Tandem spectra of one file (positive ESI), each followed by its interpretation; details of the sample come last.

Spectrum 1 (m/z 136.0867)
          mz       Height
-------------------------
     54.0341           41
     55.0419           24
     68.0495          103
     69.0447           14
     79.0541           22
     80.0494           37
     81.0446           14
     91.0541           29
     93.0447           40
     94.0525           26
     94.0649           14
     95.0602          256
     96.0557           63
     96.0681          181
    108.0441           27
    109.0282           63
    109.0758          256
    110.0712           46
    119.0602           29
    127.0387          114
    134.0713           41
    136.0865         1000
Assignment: The ion is C7H10N3+. Estimated probability 1.00. Eluted at 697 s.
Peak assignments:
54.0341 C3H4N+
68.0495 C4H6N+
69.0447 C3H5N2+
79.0541 C6H7+
80.0494 C5H6N+
81.0446 C4H5N2+
93.0447 C5H5N2+
94.0525 C5H6N2+•
94.0649 C6H8N+
95.0602 C5H7N2+
96.0557 C4H6N3+
109.0758 C6H9N2+
110.0712 C5H8N3+
119.0602 C7H7N2+
136.0865 C7H10N3+ precursor

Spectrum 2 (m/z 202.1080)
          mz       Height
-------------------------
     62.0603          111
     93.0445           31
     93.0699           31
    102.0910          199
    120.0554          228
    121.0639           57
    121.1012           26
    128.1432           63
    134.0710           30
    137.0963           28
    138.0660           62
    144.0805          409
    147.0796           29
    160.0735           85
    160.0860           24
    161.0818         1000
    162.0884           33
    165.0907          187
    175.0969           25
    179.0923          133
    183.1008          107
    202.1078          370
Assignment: The ion is C10H12N5+. Estimated probability 1.00. Eluted at 700 s.
Peak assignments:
120.0554 C6H6N3+
161.0818 C8H9N4+
202.1078 C10H12N5+ precursor

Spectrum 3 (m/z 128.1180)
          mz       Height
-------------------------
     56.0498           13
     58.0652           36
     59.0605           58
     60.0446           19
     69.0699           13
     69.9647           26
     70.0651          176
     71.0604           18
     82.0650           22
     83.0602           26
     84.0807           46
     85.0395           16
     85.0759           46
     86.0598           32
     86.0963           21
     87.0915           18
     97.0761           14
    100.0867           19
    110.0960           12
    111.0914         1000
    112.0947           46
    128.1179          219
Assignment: The ion is C6H14N3+. Estimated probability 1.00. Eluted at 704 s.
Peak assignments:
59.0605 C2H7N2+
70.0651 C4H8N+
84.0807 C5H10N+
85.0759 C4H9N2+
111.0914 C6H11N2+
128.1179 C6H14N3+ precursor
Chance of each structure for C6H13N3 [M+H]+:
(2-methyl-1,4,5,6-tetrahydropyrimidin-6-yl)methanamine, CC1=NCCC(CN)N1, p=0.12
3-(3-aminopropylamino)propanenitrile, N#CCCNCCCN, p=0.06
something else, p=0.82

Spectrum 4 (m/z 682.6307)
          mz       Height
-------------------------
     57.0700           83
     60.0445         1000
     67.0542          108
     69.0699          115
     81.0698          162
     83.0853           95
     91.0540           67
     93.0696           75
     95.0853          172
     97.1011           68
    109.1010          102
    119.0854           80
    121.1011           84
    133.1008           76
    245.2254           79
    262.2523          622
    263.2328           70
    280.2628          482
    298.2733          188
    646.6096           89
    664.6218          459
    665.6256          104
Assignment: Ion C42H84NO5+, likely [M+H]+ of C42H83NO5; structure open. Estimated probability 0.99. Eluted at 705 s.
Peak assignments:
57.0700 C4H9+
60.0445 C2H6NO+
67.0542 C5H7+
69.0699 C5H9+
81.0698 C6H9+
83.0853 C6H11+
91.0540 C7H7+
93.0696 C7H9+
95.0853 C7H11+
97.1011 C7H13+
109.1010 C8H13+
119.0854 C9H11+
133.1008 C10H13+
245.2254 C18H29+
262.2523 C18H32N+
280.2628 C18H34NO+
298.2733 C18H36NO2+
664.6218 C42H82NO4+

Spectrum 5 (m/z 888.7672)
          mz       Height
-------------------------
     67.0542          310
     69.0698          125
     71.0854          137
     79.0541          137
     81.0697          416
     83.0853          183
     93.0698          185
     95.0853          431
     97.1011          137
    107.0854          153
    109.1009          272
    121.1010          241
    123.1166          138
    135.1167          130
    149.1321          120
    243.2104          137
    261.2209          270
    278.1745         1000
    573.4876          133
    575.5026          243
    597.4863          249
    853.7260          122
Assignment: The ion is C55H102NO7+. Estimated probability 0.97. Eluted at 710 s.
Peak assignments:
67.0542 C5H7+
69.0698 C5H9+
71.0854 C5H11+
79.0541 C6H7+
81.0697 C6H9+
83.0853 C6H11+
93.0698 C7H9+
95.0853 C7H11+
97.1011 C7H13+
107.0854 C8H11+
109.1009 C8H13+
123.1166 C9H15+
135.1167 C10H15+
149.1321 C11H17+
243.2104 C18H27+
261.2209 C18H29O+
278.1745 C16H24NO3+
573.4876 C37H65O4+
575.5026 C37H67O4+
853.7260 C55H97O6+

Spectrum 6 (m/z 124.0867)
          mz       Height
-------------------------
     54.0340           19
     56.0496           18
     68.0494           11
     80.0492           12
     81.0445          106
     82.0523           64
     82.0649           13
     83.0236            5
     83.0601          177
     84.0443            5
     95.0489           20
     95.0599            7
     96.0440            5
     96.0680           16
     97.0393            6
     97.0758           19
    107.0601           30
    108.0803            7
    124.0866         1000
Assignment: The ion is C6H10N3+. Estimated probability 1.00. Eluted at 711 s.
Peak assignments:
54.0340 C3H4N+
56.0496 C3H6N+
68.0494 C4H6N+
80.0492 C5H6N+
81.0445 C4H5N2+
82.0649 C5H8N+
83.0601 C4H7N2+
95.0599 C5H7N2+
97.0758 C5H9N2+
107.0601 C6H7N2+
124.0866 C6H10N3+ precursor

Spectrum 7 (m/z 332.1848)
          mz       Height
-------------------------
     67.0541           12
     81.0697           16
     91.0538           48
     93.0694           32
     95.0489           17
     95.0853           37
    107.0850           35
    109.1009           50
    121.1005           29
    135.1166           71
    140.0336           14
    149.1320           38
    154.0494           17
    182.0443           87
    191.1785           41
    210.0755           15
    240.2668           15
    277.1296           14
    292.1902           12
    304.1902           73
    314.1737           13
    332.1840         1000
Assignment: The ion is C19H26NO4+. Estimated probability 1.00. Eluted at 719 s.
Peak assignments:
67.0541 C5H7+
81.0697 C6H9+
91.0538 C7H7+
93.0694 C7H9+
95.0489 C6H7O+
95.0853 C7H11+
107.0850 C8H11+
109.1009 C8H13+
135.1166 C10H15+
140.0336 C6H6NO3+
149.1320 C11H17+
154.0494 C7H8NO3+
182.0443 C8H8NO4+
191.1785 C14H23+
210.0755 C10H12NO4+
277.1296 C15H19NO4+•
304.1902 C18H26NO3+
314.1737 C19H24NO3+
332.1840 C19H26NO4+ precursor

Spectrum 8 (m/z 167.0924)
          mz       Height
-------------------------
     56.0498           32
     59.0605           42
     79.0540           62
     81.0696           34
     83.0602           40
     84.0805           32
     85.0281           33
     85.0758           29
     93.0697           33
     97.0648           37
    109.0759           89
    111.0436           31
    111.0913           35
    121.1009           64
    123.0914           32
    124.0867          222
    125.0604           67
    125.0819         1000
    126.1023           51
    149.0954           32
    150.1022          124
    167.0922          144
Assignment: Ion C7H11N4O+, likely [M+H]+ of C7H10N4O; structure open. Estimated probability 0.92. Eluted at 719 s.
Peak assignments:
59.0605 C2H7N2+
83.0602 C4H7N2+
109.0759 C6H9N2+
124.0867 C6H10N3+
125.0819 C5H9N4+
167.0922 C7H11N4O+ precursor
Chance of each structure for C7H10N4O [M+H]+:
CC(=O)Nc1nc(C)nc(C)n1 (in silico), p=0.06
CC(=O)Nc1nnc(C)c(C)n1 (in silico), p=0.05
N-[6-(methylamino)pyrimidin-4-yl]acetamide, CNc1cc(NC(C)=O)ncn1, p=0.04
something else, p=0.85

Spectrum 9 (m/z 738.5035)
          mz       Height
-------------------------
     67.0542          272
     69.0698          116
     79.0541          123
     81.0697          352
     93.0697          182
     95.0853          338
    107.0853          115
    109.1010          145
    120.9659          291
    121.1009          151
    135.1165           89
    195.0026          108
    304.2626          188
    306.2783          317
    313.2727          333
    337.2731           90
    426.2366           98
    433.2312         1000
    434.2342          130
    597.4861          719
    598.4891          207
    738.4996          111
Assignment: Fragments are those of a phosphatidylethanolamine. Mass fits PE 36:5, C41H72NO8P, as [M+H]+. Eluted at 722 s.
Peak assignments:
67.0542 C5H7+
69.0698 C5H9+
79.0541 C6H7+
81.0697 C6H9+
93.0697 C7H9+
95.0853 C7H11+
107.0853 C8H11+
109.1010 C8H13+
135.1165 C10H15+
304.2626 C20H34NO+
306.2783 C20H36NO+
313.2727 C19H37O3+
337.2731 C21H37O3+
597.4861 C39H65O4+
738.4996 C41H73NO8P+ precursor

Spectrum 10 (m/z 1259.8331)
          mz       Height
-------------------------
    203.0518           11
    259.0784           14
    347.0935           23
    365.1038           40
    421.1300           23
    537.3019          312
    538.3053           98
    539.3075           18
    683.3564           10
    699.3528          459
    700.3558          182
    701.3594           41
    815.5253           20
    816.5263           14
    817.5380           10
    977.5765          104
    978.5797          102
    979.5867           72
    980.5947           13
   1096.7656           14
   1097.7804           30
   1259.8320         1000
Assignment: No annotation. Eluted at 723 s.

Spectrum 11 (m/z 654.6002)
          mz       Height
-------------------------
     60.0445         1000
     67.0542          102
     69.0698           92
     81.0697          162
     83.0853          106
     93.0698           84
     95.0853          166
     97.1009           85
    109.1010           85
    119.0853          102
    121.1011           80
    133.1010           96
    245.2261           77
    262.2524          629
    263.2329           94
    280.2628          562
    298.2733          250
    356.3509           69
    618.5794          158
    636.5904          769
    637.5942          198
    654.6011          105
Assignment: Ion C40H80NO5+, likely [M+H]+ of C40H79NO5; structure open. Class: Sphingolipids. Estimated probability 0.99. Eluted at 723 s.
Peak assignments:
60.0445 C2H6NO+
67.0542 C5H7+
69.0698 C5H9+
81.0697 C6H9+
83.0853 C6H11+
93.0698 C7H9+
95.0853 C7H11+
97.1009 C7H13+
109.1010 C8H13+
119.0853 C9H11+
133.1010 C10H13+
245.2261 C18H29+
262.2524 C18H32N+
280.2628 C18H34NO+
298.2733 C18H36NO2+
356.3509 C22H46NO2+
618.5794 C40H76NO3+
636.5904 C40H78NO4+
654.6011 C40H80NO5+ precursor

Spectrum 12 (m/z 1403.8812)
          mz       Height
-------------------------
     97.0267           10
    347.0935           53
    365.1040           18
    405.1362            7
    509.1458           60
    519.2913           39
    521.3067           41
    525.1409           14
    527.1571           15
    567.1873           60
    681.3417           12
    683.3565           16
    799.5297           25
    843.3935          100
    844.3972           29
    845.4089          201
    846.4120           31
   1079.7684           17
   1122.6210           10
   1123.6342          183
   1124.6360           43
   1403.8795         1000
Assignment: Not annotated. Eluted at 724 s.

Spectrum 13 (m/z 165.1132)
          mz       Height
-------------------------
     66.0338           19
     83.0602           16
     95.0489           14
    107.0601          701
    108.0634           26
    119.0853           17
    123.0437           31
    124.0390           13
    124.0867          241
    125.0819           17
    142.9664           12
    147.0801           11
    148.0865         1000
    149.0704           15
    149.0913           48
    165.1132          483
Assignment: The ion is C8H13N4+. Estimated probability 1.00. Eluted at 725 s.
Peak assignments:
107.0601 C6H7N2+
124.0867 C6H10N3+
148.0865 C8H10N3+
165.1132 C8H13N4+ precursor

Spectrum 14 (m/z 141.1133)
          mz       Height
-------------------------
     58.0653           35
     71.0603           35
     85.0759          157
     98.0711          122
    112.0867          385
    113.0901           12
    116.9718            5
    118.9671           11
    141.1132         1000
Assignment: C6H12N4, seen as [M+H]+. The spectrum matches Methenamine, N12CN3CN(C1)CN(C3)C2 (MSI level 2). Eluted at 726 s.
Peak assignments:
58.0653 C3H8N+
71.0603 C3H7N2+
85.0759 C4H9N2+
98.0711 C4H8N3+
112.0867 C5H10N3+
141.1132 C6H13N4+ precursor

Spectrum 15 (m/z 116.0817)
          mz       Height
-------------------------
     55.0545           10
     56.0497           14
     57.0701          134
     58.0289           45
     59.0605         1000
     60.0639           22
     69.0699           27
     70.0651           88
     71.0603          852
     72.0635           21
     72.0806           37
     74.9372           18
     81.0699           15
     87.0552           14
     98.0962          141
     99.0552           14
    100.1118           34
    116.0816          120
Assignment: Ion C4H10N3O+, likely [M+H]+ of C4H9N3O; structure open. Estimated probability 0.95. Eluted at 727 s.
Peak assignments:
58.0289 C2H4NO+
59.0605 C2H7N2+
71.0603 C3H7N2+
116.0816 C4H10N3O+ precursor
Chance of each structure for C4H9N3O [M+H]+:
5-amino-1,3-diazinan-4-one, NC1CNCNC1=O, p=0.13
something else, p=0.87

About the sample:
Organism or sample type: Alternaria
Acquired on: Q Exactive
Extract: ethyl acetate
Method: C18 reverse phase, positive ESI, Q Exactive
Material: fungal culture extract
Time: 3 weeks
Study: Chemical and Genetic Fungal Diversity
MassIVE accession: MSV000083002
